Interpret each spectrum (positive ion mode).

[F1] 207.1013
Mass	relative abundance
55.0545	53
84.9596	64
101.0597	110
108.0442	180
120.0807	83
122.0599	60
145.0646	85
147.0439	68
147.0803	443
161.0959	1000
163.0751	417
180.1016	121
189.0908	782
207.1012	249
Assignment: Ion formula C12H15O3+; adduct and structure open. Estimated probability 0.99. tR 3.9 min.
Annotated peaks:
  55.0545 C4H7+
  101.0597 C5H9O2+
  145.0646 C10H9O+
  147.0439 C9H7O2+
  147.0803 C10H11O+
  161.0959 C11H13O+
  163.0751 C10H11O2+
  189.0908 C12H13O2+
  207.1012 C12H15O3+ precursor

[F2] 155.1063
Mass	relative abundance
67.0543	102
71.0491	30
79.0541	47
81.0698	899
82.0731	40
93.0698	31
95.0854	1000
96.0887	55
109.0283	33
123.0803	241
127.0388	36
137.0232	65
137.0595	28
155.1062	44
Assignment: Ion formula C9H15O2+; adduct and structure open. Estimated probability 1.00. tR 4.1 min.
Annotated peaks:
  67.0543 C5H7+
  79.0541 C6H7+
  81.0698 C6H9+
  95.0854 C7H11+
  123.0803 C8H11O+
  155.1062 C9H15O2+ precursor

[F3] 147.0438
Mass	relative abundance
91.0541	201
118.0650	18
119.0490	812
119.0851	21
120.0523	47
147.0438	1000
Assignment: Ion formula C9H7O2+; adduct and structure open. Estimated probability 1.00. tR 3.8 min.
Annotated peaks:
  91.0541 C7H7+
  119.0490 C8H7O+
  147.0438 C9H7O2+ precursor

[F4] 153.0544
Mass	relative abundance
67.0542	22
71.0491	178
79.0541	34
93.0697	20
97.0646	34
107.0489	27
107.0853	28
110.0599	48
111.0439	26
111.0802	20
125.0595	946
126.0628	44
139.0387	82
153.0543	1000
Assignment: Ion formula C8H9O3+; adduct and structure open. Estimated probability 1.00. tR 4.0 min.
Annotated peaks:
  71.0491 C4H7O+
  125.0595 C7H9O2+
  139.0387 C7H7O3+
  153.0543 C8H9O3+ precursor

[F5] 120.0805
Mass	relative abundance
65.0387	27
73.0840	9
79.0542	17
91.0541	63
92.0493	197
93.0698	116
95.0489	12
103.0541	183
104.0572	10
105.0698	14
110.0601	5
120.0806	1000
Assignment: Ion formula C8H10N+; adduct and structure open. Estimated probability 1.00. tR 3.9 min.
Annotated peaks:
  65.0387 C5H5+
  79.0542 C6H7+
  91.0541 C7H7+
  92.0493 C6H6N+
  93.0698 C7H9+
  103.0541 C8H7+
  120.0806 C8H10N+ precursor

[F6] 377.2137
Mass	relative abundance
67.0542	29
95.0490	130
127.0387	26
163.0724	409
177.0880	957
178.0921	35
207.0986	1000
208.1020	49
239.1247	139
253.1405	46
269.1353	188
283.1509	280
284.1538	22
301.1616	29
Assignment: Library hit: COCN(CO)c1nc(N(COC)COC)nc(N(COC)COC)n1; C14H28N6O6; [M+H]+. tR 3.8 min.
Annotated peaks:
  95.0490 C6H7O+
  163.0724 C6H7N6+
  177.0880 C7H9N6+
  207.0986 C8H11N6O+
  283.1509 C11H19N6O3+
  301.1616 C11H21N6O4+

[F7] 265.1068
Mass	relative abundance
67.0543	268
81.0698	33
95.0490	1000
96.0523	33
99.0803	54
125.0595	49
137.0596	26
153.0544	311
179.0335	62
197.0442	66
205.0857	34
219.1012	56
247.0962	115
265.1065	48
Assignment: Ion formula C14H17O5+; adduct and structure open. Estimated probability 1.00. tR 4.1 min.
Annotated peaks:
  67.0543 C5H7+
  95.0490 C6H7O+
  99.0803 C6H11O+
  125.0595 C7H9O2+
  153.0544 C8H9O3+
  179.0335 C9H7O4+
  197.0442 C9H9O5+
  219.1012 C13H15O3+
  247.0962 C14H15O4+
  265.1065 C14H17O5+ precursor

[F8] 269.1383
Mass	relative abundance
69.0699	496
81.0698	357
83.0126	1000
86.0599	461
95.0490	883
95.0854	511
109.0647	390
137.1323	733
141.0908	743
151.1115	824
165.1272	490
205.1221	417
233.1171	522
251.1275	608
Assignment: C14H21O5+; most likely C14H20O5 as [M+H]+. No structure assigned. Estimated probability 0.92. tR 3.8 min.
Annotated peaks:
  69.0699 C5H9+
  81.0698 C6H9+
  83.0126 C4H3O2+
  95.0490 C6H7O+
  95.0854 C7H11+
  109.0647 C7H9O+
  137.1323 C10H17+
  141.0908 C8H13O2+
  151.1115 C10H15O+
  165.1272 C11H17O+
  205.1221 C13H17O2+
  233.1171 C14H17O3+
  251.1275 C14H19O4+

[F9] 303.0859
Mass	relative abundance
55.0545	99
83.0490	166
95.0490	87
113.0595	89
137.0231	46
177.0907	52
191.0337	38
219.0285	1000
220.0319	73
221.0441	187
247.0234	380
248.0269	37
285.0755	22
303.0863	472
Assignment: C16H15O6+; most likely C16H14O6 as [M+H]+. No structure assigned. Estimated probability 0.85. tR 3.9 min.
Annotated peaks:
  55.0545 C4H7+
  83.0490 C5H7O+
  95.0490 C6H7O+
  113.0595 C6H9O2+
  137.0231 C7H5O3+
  219.0285 C11H7O5+
  221.0441 C11H9O5+
  247.0234 C12H7O6+
  303.0863 C16H15O6+ precursor

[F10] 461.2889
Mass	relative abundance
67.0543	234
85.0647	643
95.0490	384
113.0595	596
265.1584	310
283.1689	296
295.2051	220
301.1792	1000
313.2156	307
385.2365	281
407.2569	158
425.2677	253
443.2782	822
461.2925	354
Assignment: Ion formula C27H41O6+; adduct and structure open. Estimated probability 1.00. tR 4.0 min.
Annotated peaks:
  67.0543 C5H7+
  85.0647 C5H9O+
  95.0490 C6H7O+
  113.0595 C6H9O2+
  283.1689 C19H23O2+
  295.2051 C21H27O+
  301.1792 C19H25O3+
  313.2156 C21H29O2+
  385.2365 C24H33O4+
  407.2569 C27H35O3+
  425.2677 C27H37O4+
  443.2782 C27H39O5+
  461.2925 C27H41O6+ precursor

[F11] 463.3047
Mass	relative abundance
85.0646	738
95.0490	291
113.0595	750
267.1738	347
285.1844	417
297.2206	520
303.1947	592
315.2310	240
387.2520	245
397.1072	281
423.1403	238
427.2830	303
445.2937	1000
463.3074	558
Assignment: Ion formula C27H43O6+; adduct and structure open. Estimated probability 1.00. tR 4.0 min.
Annotated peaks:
  85.0646 C5H9O+
  95.0490 C6H7O+
  113.0595 C6H9O2+
  285.1844 C19H25O2+
  297.2206 C21H29O+
  303.1947 C19H27O3+
  315.2310 C21H31O2+
  387.2520 C24H35O4+
  427.2830 C27H39O4+
  445.2937 C27H41O5+
  463.3074 C27H43O6+ precursor

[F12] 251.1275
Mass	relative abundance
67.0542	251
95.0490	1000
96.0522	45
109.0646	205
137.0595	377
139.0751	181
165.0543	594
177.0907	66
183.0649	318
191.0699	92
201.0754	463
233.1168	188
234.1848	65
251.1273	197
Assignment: C14H19O4+; most likely C14H18O4 as [M+H]+. No structure assigned. Estimated probability 0.96. tR 4.1 min.
Annotated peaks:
  67.0542 C5H7+
  95.0490 C6H7O+
  109.0646 C7H9O+
  137.0595 C8H9O2+
  139.0751 C8H11O2+
  165.0543 C9H9O3+
  177.0907 C11H13O2+
  183.0649 C9H11O4+
  191.0699 C11H11O3+
  233.1168 C14H17O3+
  251.1273 C14H19O4+ precursor

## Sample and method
Species named by the depositors: Alternaria
Mass spectrometer: Q Exactive
Study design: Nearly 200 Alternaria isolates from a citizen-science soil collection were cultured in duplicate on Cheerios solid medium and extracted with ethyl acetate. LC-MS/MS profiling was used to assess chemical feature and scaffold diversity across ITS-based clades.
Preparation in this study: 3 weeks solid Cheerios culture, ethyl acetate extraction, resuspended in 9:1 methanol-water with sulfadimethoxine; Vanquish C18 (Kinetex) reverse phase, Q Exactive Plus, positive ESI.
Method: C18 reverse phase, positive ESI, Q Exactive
Material: fungal culture extract
Time: 3 weeks
Extract: ethyl acetate
Study: Chemical and Genetic Fungal Diversity
MassIVE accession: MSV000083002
